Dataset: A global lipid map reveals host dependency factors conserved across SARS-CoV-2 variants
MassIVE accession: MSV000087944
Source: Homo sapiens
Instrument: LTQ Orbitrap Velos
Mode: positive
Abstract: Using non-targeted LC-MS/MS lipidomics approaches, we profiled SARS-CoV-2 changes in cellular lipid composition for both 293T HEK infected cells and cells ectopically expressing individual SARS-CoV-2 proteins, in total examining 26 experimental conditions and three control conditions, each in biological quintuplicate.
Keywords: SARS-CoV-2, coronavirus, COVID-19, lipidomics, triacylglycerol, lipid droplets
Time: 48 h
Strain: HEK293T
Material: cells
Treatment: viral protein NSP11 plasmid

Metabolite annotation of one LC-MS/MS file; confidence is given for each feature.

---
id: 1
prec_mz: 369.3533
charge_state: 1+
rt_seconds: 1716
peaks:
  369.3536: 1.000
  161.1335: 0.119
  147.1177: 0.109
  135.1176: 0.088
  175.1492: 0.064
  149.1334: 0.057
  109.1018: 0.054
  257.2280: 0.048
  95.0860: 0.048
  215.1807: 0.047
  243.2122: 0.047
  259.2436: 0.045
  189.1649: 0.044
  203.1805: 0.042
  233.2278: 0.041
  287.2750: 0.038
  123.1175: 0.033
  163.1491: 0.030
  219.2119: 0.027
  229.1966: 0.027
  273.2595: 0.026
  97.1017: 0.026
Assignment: The ion is C27H45+.
Peak assignments: 95.0860 C7H11+ | 97.1017 C7H13+ | 109.1018 C8H13+ | 123.1175 C9H15+ | 135.1176 C10H15+ | 147.1177 C11H15+ | 149.1334 C11H17+ | 161.1335 C12H17+ | 163.1491 C12H19+ | 175.1492 C13H19+ | 189.1649 C14H21+ | 203.1805 C15H23+ | 215.1807 C16H23+ | 219.2119 C16H27+ | 229.1966 C17H25+ | 233.2278 C17H29+ | 243.2122 C18H27+ | 257.2280 C19H29+ | 259.2436 C19H31+ | 273.2595 C20H33+ | 287.2750 C21H35+ | 369.3536 C27H45+ (precursor)

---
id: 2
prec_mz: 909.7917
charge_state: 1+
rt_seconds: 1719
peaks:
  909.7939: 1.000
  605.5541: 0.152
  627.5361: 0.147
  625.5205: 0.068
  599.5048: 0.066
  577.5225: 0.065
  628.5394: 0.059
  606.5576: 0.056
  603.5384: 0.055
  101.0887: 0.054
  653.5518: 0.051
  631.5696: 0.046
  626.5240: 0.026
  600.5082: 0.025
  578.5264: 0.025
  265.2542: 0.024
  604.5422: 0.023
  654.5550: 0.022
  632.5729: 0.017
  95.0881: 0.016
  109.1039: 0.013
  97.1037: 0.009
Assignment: Likely formula C57H106O6 ([M+Na]+, ion C57H106NaO6+).
Peak assignments: 265.2542 C18H33O+ | 577.5225 C37H69O4+ | 599.5048 C37H68NaO4+ | 603.5384 C39H71O4+ | 605.5541 C39H73O4+ | 625.5205 C39H70NaO4+ | 627.5361 C39H72NaO4+ | 631.5696 C41H75O4+ | 653.5518 C41H74NaO4+ | 909.7939 C57H106NaO6+ (precursor)

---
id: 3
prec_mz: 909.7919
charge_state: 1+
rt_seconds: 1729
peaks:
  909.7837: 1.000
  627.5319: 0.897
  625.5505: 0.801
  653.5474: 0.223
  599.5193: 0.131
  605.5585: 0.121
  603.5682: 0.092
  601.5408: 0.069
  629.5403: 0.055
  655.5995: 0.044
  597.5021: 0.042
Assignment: Unassigned.

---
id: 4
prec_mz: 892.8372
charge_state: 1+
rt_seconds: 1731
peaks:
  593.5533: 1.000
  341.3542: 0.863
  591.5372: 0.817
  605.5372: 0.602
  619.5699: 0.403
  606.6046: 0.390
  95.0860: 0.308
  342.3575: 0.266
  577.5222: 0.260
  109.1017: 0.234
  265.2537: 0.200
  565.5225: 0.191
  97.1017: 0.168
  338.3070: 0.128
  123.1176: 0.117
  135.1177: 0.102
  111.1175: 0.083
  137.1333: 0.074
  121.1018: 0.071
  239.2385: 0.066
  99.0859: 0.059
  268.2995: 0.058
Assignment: [M+NH4]+ of TG 53:1, C56H106O6 (rule-based lipid annotation).
Peak assignments: 95.0860 C7H11+ | 97.1017 C7H13+ | 109.1017 C8H13+ | 111.1175 C8H15+ | 121.1018 C9H13+ | 123.1176 C9H15+ | 135.1177 C10H15+ | 137.1333 C10H17+ | 239.2385 C16H31O+ | 265.2537 C18H33O+ | 338.3070 C21H40NO2+ | 565.5225 C36H69O4+ | 577.5222 C37H69O4+ | 591.5372 C38H71O4+ | 593.5533 C38H73O4+ | 619.5699 C40H75O4+

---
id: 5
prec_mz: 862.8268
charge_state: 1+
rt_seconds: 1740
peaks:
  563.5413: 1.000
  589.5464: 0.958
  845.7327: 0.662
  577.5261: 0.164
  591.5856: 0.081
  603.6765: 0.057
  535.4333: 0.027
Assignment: The ion is C55H108NO5+. Class: Glycerolipids.
Peak assignments: 563.5413 C37H71O3+ | 589.5464 C38H71NO3+•

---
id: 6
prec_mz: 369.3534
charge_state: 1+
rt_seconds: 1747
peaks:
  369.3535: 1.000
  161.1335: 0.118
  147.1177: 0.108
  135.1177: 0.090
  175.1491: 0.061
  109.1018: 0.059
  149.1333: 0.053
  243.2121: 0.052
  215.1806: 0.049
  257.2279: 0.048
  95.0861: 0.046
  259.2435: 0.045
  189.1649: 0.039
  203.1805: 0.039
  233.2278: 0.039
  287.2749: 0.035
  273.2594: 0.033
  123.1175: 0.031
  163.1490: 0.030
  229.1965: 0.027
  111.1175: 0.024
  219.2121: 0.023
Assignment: The ion is C27H45+.
Peak assignments: 95.0861 C7H11+ | 109.1018 C8H13+ | 111.1175 C8H15+ | 123.1175 C9H15+ | 135.1177 C10H15+ | 147.1177 C11H15+ | 149.1333 C11H17+ | 161.1335 C12H17+ | 163.1490 C12H19+ | 175.1491 C13H19+ | 189.1649 C14H21+ | 203.1805 C15H23+ | 215.1806 C16H23+ | 219.2121 C16H27+ | 229.1965 C17H25+ | 233.2278 C17H29+ | 243.2121 C18H27+ | 257.2279 C19H29+ | 259.2435 C19H31+ | 273.2594 C20H33+ | 287.2749 C21H35+ | 369.3535 C27H45+ (precursor)

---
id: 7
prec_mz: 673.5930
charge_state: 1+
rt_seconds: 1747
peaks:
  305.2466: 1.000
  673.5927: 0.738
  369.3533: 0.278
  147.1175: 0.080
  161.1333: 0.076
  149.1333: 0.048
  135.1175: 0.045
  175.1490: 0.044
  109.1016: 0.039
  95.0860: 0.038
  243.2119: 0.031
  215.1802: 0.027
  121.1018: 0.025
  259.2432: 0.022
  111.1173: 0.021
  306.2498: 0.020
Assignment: Likely formula C45H78O2 ([M+Na]+, ion C45H78NaO2+). Class: Steroids and steroid derivatives.
Peak assignments: 135.1175 C10H15+ | 147.1175 C11H15+ | 149.1333 C11H17+ | 161.1333 C12H17+ | 175.1490 C13H19+ | 305.2466 C18H34NaO2+ | 369.3533 C27H45+ | 673.5927 C45H78NaO2+ (precursor)

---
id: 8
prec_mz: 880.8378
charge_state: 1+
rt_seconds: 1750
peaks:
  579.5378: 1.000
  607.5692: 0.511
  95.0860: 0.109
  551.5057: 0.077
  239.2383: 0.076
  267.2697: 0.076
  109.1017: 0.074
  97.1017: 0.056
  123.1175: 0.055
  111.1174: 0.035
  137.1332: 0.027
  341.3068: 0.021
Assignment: triacylglycerol; TG 52:0; C55H106O6; [M+NH4]+.
Peak assignments: 95.0860 C7H11+ | 97.1017 C7H13+ | 109.1017 C8H13+ | 123.1175 C9H15+ | 239.2383 C16H31O+ | 267.2697 C18H35O+ | 551.5057 C35H67O4+ | 579.5378 C37H71O4+ | 607.5692 C39H75O4+

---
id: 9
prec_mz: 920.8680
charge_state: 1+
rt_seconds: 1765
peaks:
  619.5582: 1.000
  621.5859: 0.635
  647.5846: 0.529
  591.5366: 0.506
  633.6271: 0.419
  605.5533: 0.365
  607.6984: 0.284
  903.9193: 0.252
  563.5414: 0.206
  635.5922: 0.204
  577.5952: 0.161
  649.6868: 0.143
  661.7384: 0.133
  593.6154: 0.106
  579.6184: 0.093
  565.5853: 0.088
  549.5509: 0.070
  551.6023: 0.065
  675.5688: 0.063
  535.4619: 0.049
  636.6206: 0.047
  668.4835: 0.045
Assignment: The ion is C58H114NO6+.
Peak assignments: 563.5414 C37H71O3+ | 577.5952 C39H77O2+ | 591.5366 C38H71O4+ | 605.5533 C39H73O4+ | 619.5582 C39H73NO4+• | 621.5859 C40H77O4+

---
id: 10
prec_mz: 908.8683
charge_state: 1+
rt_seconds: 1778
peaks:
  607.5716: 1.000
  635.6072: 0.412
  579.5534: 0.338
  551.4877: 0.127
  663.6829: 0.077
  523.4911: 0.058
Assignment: Level 3: TG 54:0 | C57H110O6 | [M+NH4]+.
